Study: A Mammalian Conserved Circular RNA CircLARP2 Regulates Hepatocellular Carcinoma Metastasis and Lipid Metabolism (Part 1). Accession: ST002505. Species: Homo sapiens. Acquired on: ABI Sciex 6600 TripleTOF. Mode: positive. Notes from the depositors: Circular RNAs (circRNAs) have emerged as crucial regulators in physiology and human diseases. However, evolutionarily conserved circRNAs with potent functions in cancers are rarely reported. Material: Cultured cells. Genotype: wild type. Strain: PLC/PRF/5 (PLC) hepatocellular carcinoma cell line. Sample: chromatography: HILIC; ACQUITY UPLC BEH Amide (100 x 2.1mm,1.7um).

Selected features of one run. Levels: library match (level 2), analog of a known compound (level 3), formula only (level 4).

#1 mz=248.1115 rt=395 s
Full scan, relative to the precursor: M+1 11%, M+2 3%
[42.0341] 10.4 [C2H4N+]
[58.0610] 10.4
[59.0600] 100.0
[60.0751] 5.2
[72.0806] 10.4 [C4H10N+]
[84.0441] 5.2 [C4H6NO+]
[85.0273] 62.6 [C4H5O2+]
[86.0958] 5.2 [C5H12N+]
[87.1014] 5.2
[103.0443] 10.4
[124.0839] 5.2
[144.1011] 10.4 [C7H14NO2+]
[202.0875] 5.2
[204.1142] 5.2
-> Fragments are those of a acylcarnitine. Mass fits CAR 3:1;O2, C10H17NO6, as [M+H]+.

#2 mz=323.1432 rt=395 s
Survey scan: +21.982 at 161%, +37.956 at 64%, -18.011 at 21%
[84.0480] 33.3
[97.0752] 33.3 [C5H9N2+]
[120.0628] 33.3
[126.0546] 66.7 [C6H8NO2+]
[138.0527] 100.0
[144.0639] 66.7 [C6H10NO3+]
-> The ion is C12H23N2O8+. Estimated probability 0.98.

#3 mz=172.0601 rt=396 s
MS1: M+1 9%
[83.0474] 10.9
[84.0441] 100.0 [C4H6NO+]
[96.0657] 10.9
[97.0696] 21.7
[98.0718] 21.7
[100.0733] 10.9
[102.0553] 10.9 [C4H8NO2+]
[126.0830] 10.9
[126.0956] 10.9
[130.0441] 21.7
-> The ion is C7H10NO4+. Estimated probability 1.00.
Possible structures for C7H11NO5 [M+H-H2O]+ (probability): N-acetyl-dl-glutamic acid, CC(=O)NC(CCC(=O)O)C(=O)O, p=30% | not listed, p=70%

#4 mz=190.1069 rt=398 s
[43.0165] 3.6
[56.0497] 23.8 [C3H6N+]
[74.0216] 3.6
[84.0442] 100.0 [C4H6NO+]
[84.0803] 3.6
[85.0287] 3.6
[87.0425] 7.2
[98.0552] 7.2
[102.0526] 7.2
[126.0895] 7.2
[130.0459] 10.8
-> The ion is C8H16NO4+. Estimated probability 1.00.

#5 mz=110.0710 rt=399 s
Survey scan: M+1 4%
[42.0314] 2.9
[54.0346] 6.7 [C3H4N+]
[55.0412] 3.9
[56.0487] 100.0 [C3H6N+]
[66.0344] 28.4 [C4H4N+]
[69.0437] 8.2 [C3H5N2+]
[81.0428] 27.2
[82.0542] 33.5
[83.0578] 66.3
[93.0448] 40.2 [C5H5N2+]
[110.0715] 11.3 [C5H8N3+ precursor]
-> The ion is C5H8N3+. May be an in-source fragment. Estimated probability 1.00.

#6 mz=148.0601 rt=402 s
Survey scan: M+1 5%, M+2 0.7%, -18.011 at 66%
[41.0380] 10.4 [C3H5+]
[56.0498] 23.3 [C3H6N+]
[84.0430] 100.0 [C4H6NO+]
-> [M+H]+, C5H9NO4, NC(CCC(=O)O)C(=O)O, glutamic acid [level 2]

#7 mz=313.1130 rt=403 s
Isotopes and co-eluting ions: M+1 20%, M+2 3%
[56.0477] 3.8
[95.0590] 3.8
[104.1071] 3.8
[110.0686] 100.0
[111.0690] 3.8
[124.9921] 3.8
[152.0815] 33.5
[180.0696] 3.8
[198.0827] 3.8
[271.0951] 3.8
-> Unknown.

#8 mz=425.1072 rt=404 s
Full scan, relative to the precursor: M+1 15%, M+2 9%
[71.0703] 2.0
[86.0934] 32.5
[162.9545] 100.0
[222.0279] 2.7
[242.0393] 36.5
[366.0338] 15.6 [C10H18KNO9P+]
[425.1062] 11.1 [C13H27KN2O9P+ precursor]
-> The ion is C13H27KN2O9P+. Another ion of the same compound would help confirm this. Estimated probability 0.96.

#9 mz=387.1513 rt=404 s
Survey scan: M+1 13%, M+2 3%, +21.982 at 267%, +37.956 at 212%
[86.0947] 10.0
[125.0032] 3.8
[184.0723] 100.0 [C5H15NO4P+]
-> The ion is C13H28N2O9P+. Estimated probability 0.98.
Possible structures for C13H27N2O9P [M+H]+ (probability): CC(=O)NC1C(OP(=O)([O-])OCC[N+](C)(C)C)OC(CO)C(O)C1O (in silico), p=11% | not listed, p=89%

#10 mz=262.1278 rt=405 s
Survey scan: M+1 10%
[57.0293] 10.8
[60.0785] 10.8
[84.0817] 7.2
[85.0263] 100.0
[86.0934] 7.2
[101.0191] 7.2
[103.0417] 14.4
[144.1031] 10.8 [C7H14NO2+]
[184.9599] 7.2
[184.9676] 10.8
[185.0402] 3.6
[262.1264] 7.2 [C11H20NO6+ precursor]
-> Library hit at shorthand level: CAR 4:1;O2 | C11H19NO6 | [M+H]+.

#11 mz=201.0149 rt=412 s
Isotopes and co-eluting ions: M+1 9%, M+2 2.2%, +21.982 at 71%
[43.0175] 11.1 [C2H3O+]
[59.0137] 14.9 [C2H3O2+]
[61.0287] 7.4 [C2H5O2+]
[62.9594] 3.7
[71.0098] 7.4
[80.9721] 14.9 [H2O3P+]
[98.9843] 100.0 [H4O4P+]
[103.0359] 11.1
[122.9831] 18.6 [C2H4O4P+]
[140.9976] 7.4
-> C4H10O7P+; most likely C4H9O7P as [M+H]+. No structure assigned. Estimated probability 0.96.
Possible structures for C4H9O7P [M+H]+ (probability): COC(=O)C(O)COP(=O)(O)O (in silico), p=20% | Erythrose 4-phosphate, O=CC(O)C(O)COP(=O)(O)O, p=9% | not listed, p=71%

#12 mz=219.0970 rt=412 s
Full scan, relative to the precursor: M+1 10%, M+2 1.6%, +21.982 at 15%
[41.0389] 3.1 [C3H5+]
[44.0503] 22.0 [C2H6N+]
[56.0508] 4.0 [C3H6N+]
[82.0658] 3.6 [C5H8N+]
[84.0430] 100.0 [C4H6NO+]
[90.0534] 8.3
[102.0583] 5.3
[128.0729] 5.2
[130.0524] 4.1
[156.0670] 11.2
-> Gamma-Glutamylalanine, C8H14N2O5, [M+H]+, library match (level 2). SMILES C(=O)(CCC(N)C(=O)O)NC(C)C(=O)O

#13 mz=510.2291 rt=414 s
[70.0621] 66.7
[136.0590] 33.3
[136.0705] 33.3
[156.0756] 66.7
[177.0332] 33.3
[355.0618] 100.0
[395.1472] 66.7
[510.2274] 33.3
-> No annotation.

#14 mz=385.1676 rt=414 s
[70.0597] 8.8
[88.0193] 8.8
[128.0361] 13.1
[134.0243] 21.9 [C7H4NO2+]
[134.0373] 8.8
[136.0606] 26.1 [C4H10NO4+]
[151.0778] 4.4
[152.0414] 8.8 [C4H7N3NaO2+]
[167.0353] 4.4
[170.0399] 13.1
[201.0303] 4.4
[209.0464] 4.4
[209.0586] 4.4
[213.1255] 4.4
[227.0580] 4.4
[227.0771] 4.4
[232.9977] 4.4
[239.0532] 17.5
[250.0932] 4.4
[252.0727] 4.4
[253.0799] 8.8
[256.1068] 4.4
[257.0725] 100.0 [C8H14N2NaO6+]
[272.1670] 4.4
[274.0318] 4.4
[325.9868] 4.4
[350.1275] 4.4
[367.1391] 4.4
[367.1553] 13.1 [C14H24N4NaO6+]
[377.0517] 8.8
[377.0763] 4.4
-> C14H26N4NaO7+; most likely C14H26N4O7 as [M+Na]+. No structure assigned. Another ion of the same compound would help confirm this. Estimated probability 0.92.

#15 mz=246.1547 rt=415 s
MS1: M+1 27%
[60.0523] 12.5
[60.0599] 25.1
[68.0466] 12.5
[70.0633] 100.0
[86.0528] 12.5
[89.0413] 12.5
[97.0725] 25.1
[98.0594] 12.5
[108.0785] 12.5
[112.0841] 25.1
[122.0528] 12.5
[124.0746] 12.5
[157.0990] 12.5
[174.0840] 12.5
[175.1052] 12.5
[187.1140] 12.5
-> Unknown.

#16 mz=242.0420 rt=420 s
[42.0333] 50.0 [C2H4N+]
[70.0292] 50.0 [C3H4NO+]
[88.0430] 100.0
[184.0721] 50.0
-> The ion is C6H13NO7P+. Another ion of the same compound would help confirm this. Estimated probability 0.97.

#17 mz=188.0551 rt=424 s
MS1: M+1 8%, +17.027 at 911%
[43.0174] 7.8 [C2H3O+]
[55.0547] 3.9
[56.0097] 3.9
[58.0653] 11.7 [C3H8N+]
[60.0381] 3.9
[60.0436] 3.9
[68.0455] 3.9
[70.0609] 3.9
[72.0449] 15.5 [C3H6NO+]
[72.0795] 100.0 [C4H10N+]
[84.0519] 7.8
[84.0777] 26.2
[85.0300] 11.7
[95.0041] 3.9
[96.0452] 11.7 [C5H6NO+]
[100.0748] 62.7 [C5H10NO+]
[112.1094] 15.5
[112.1198] 15.5
[114.0880] 15.5
[142.0506] 30.0 [C6H8NO3+]
[143.1077] 3.9
[143.1211] 7.8
[171.1467] 3.9
-> The ion is C7H10NO5+. Estimated probability 0.97.

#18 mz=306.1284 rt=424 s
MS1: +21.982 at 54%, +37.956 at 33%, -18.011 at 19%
[44.0465] 5.7
[56.0487] 11.4 [C3H6N+]
[58.0653] 11.4 [C3H8N+]
[74.0590] 100.0 [C3H8NO+]
[84.0429] 56.3 [C4H6NO+]
[102.0526] 11.4
[113.0696] 5.7 [C5H9N2O+]
[124.0778] 5.7
[130.0458] 5.7
[159.0761] 17.1 [C6H11N2O3+]
[159.0867] 11.4
[169.0519] 5.7
[177.0799] 5.7
[177.0949] 11.4
[185.0896] 5.7
[231.0990] 5.7 [C9H15N2O5+]
[265.0073] 5.7
-> C11H20N3O7+; most likely C11H19N3O7 as [M+H]+. No structure assigned. Estimated probability 0.94.
